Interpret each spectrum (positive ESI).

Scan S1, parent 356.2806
78.8864  191 / 121.0648  624 C8H9O+ / 123.1174  213 C9H15+ / 165.0915  467 C10H13O2+ / 224.8531  200 / 227.1283  999 C12H19O4+ / 231.8348  213 / 245.0122  217 / 267.1689  200 / 353.2158  222
What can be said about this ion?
Composition C20H38NO4+; not identified further. Retention time: 2.2 min. CE 35.

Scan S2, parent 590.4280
83.0489  155 C5H7O+ / 85.1012  217 C6H13+ / 87.0441  338 C4H7O2+ / 89.0598  999 / 121.0649  384 C8H9O+ / 133.0861  803 / 138.0915  246 / 158.9266  146 / 165.0913  178 C10H13O2+ / 177.1122  280 / 209.1177  191 C12H17O3+ / 247.2064  283 C17H27O+ / 291.2324  566 C19H31O2+ / 385.2313  131 / 447.2600  314 C22H39O9+ / 473.7302  138 / 573.3997  410 C31H57O9+ / 590.4363  159
Best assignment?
Composition C31H60NO9+; not identified further. Retention time: 2.3 min. CE 35.

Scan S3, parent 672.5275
86.0603  203 / 87.0443  255 C4H7O2+ / 89.0598  999 C4H9O2+ / 115.1120  350 C7H15O+ / 120.0310  204 / 133.0860  889 / 173.1539  860 C10H21O2+ / 174.1574  209 / 177.1125  226 C8H17O4+ / 218.9754  200 / 224.9425  183 / 234.8942  211 / 251.8234  189 / 297.9625  234 / 490.4732  225 / 534.4928  202 / 599.6566  213
Which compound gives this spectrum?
Composition C34H74NO11+; not identified further. Class: Organooxygen compounds. Retention time: 2.3 min. CE 35.

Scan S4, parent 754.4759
93.0698  70 C7H9+ / 111.0804  112 C7H11O+ / 121.1012  68 C9H13+ / 125.0597  43 C7H9O2+ / 133.0860  27 / 143.0702  103 C7H11O3+ / 164.1020  20 / 167.1067  420 C10H15O2+ / 177.1130  26 C8H17O4+ / 185.1172  267 C10H17O3+ / 235.9767  23 / 351.2177  63 C20H31O5+ / 369.2282  248 C20H33O6+ / 457.9811  26 / 537.5373  26 / 553.3380  59 C30H49O9+ / 613.5185  25 / 754.4748  999 C40H68NO12+ (precursor)
Best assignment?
Composition C40H68NO12+; not identified further. Class: Macrolides and analogues. Retention time: 2.4 min. CE 35.

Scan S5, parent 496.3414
71.0855  66 C5H11+ / 85.1012  34 / 86.0964  107 C5H12N+ / 87.0441  47 C4H7O2+ / 89.0597  257 / 103.0391  124 C4H7O3+ / 104.1070  362 C5H14NO+ / 124.9999  91 C2H6O4P+ / 133.0861  215 / 177.1125  61 / 184.0737  999 C5H15NO4P+ / 241.2169  107 C15H29O2+ / 283.1760  280 / 297.1556  42 / 376.3784  33 / 478.3310  61 C24H49NO6P+ / 479.3934  34 / 496.3423  337 C24H51NO7P+ (precursor)
Identity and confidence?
Composition C24H51NO7P+; not identified further. Class: Glycerophospholipids. Retention time: 2.4 min. CE 35.

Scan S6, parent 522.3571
81.0699  32 / 86.0965  89 C5H12N+ / 104.1068  44 C5H14NO+ / 105.0702  29 / 125.0002  46 C2H6O4P+ / 159.1175  25 / 184.0737  999 C5H15NO4P+ / 246.0631  23 / 278.1159  27 / 434.0834  28 / 504.3495  37 / 522.3586  99 C26H53NO7P+ (precursor)
Annotation?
Composition C26H53NO7P+; not identified further. Class: Glycerophospholipids. Retention time: 2.4 min. CE 35.

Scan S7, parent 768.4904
93.0700  52 C7H9+ / 111.0806  98 C7H11O+ / 121.1014  64 C9H13+ / 125.0600  29 C7H9O2+ / 125.0964  43 C8H13O+ / 139.1121  21 C9H15O+ / 143.0706  105 C7H11O3+ / 149.0965  24 C10H13O+ / 167.1071  327 C10H15O2+ / 181.1228  100 C11H17O2+ / 185.1177  237 C10H17O3+ / 199.1333  69 C11H19O3+ / 351.2181  30 C20H31O5+ / 369.2291  197 C23H31NO3+• / 383.2451  78 C24H33NO3+• / 553.3381  33 C30H49O9+ / 567.3542  34 C31H51O9+ / 768.4913  999 C41H70NO12+ (precursor)
What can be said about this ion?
Composition C41H70NO12+; not identified further. Class: Macrolides and analogues. Retention time: 2.5 min. CE 35.

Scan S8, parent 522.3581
76.9971  40 / 86.0964  129 C5H12N+ / 104.1070  562 C5H14NO+ / 105.0878  35 / 124.9996  74 C2H6O4P+ / 150.1100  39 / 184.0736  999 C5H15NO4P+ / 260.9930  36 / 311.2959  43 C20H39O2+ / 335.2644  35 / 339.2913  52 / 415.4466  37 / 459.8084  39 / 466.7559  40 / 504.3494  54 / 504.4613  55 / 522.3583  510 C26H53NO7P+ (precursor)
Best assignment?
LPC 18:1, C26H52NO7P, [M+H]+; lysophosphatidylcholine by its class-specific fragments. Retention time: 2.5 min. CE 35.

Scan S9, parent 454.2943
89.0597  935 C4H9O2+ / 105.1341  481 / 133.0860  999 / 239.1492  785 / 313.2737  822 C19H37O3+ / 436.3813  569
Which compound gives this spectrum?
Lipid: LPE 16:0 (C21H44NO7P, [M+H]+). Retention time: 2.5 min. CE 35.

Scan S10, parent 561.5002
147.0253  12 / 373.3597  77 / 393.3891  14 / 525.4783  38 C35H61N2O+ / 543.4899  447 C35H63N2O2+ / 561.5002  999 C35H65N2O3+ (precursor)
Which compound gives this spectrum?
Ion formula probably C35H65N2O3+. Retention time: 2.5 min. CE 35.
Structure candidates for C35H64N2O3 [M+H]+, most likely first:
CC(C)CCCC(C)C1CCC2C3CC(C(CCCCCCN)C(N)=O)C4(O)CC(O)CCC4(C)C3CCC12C, p=13%
other, p=87%

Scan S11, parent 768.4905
93.0698  75 C7H9+ / 97.1011  13 / 111.0804  97 C7H11O+ / 121.1011  102 C9H13+ / 125.0596  31 / 125.0962  47 C8H13O+ / 139.1121  31 / 143.0703  96 C7H11O3+ / 149.0956  17 C10H13O+ / 167.1067  406 C10H15O2+ / 181.1223  103 C11H17O2+ / 185.1173  276 C10H17O3+ / 199.1329  66 C11H19O3+ / 231.9289  21 / 369.2282  144 C20H33O6+ / 383.2436  64 C21H35O6+ / 497.5827  22 / 768.4902  999 C41H70NO12+ (precursor)
What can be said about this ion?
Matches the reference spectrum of Monactin. Formula C41H66O12, ion [M+NH4]+, structure CCC1CC2CCC(O2)C(C)C(=O)OC(C)CC2CCC(O2)C(C)C(=O)OC(C)CC2CCC(O2)C(C)C(=O)OC(C)CC2CCC(O2)C(C)C(=O)O1. (Phenylpropanoids and polyketides > Macrolides and analogues). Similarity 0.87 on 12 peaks. Retention time: 2.6 min. CE 35.

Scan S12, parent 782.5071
86.9472  15 / 93.0700  38 C7H9+ / 107.0856  36 / 111.0805  48 C7H11O+ / 121.1013  47 C9H13+ / 125.0599  25 / 125.0962  96 C8H13O+ / 143.0705  72 C7H11O3+ / 163.1120  14 C11H15O+ / 167.1069  189 C10H15O2+ / 181.1226  215 C11H17O2+ / 185.1175  141 C10H17O3+ / 199.1332  173 C11H19O3+ / 365.2337  20 C21H33O5+ / 369.2289  29 C20H33O6+ / 383.2442  184 C21H35O6+ / 567.3534  19 / 782.5052  999 C42H72NO12+ (precursor)
What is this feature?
[M+NH4]+, C42H68O12, CCC1CC2CCC(O2)C(C)C(=O)OC(C)CC2CCC(O2)C(C)C(=O)OC(CC)CC2CCC(O2)C(C)C(=O)OC(C)CC2CCC(O2)C(C)C(=O)O1, Dinactin [level 2]. Belongs to Phenylpropanoids and polyketides > Macrolides and analogues. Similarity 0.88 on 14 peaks. Retention time: 2.6 min. CE 35.

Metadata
Source: Homo sapiens
Mass spectrometer: Obitrap ID-X Tribrid
Material: tibial bone
Clinical group: deceased body donor
Method: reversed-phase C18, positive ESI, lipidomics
Time: 219 days post-mortem
Decomposition stage: Skeletonised
Study: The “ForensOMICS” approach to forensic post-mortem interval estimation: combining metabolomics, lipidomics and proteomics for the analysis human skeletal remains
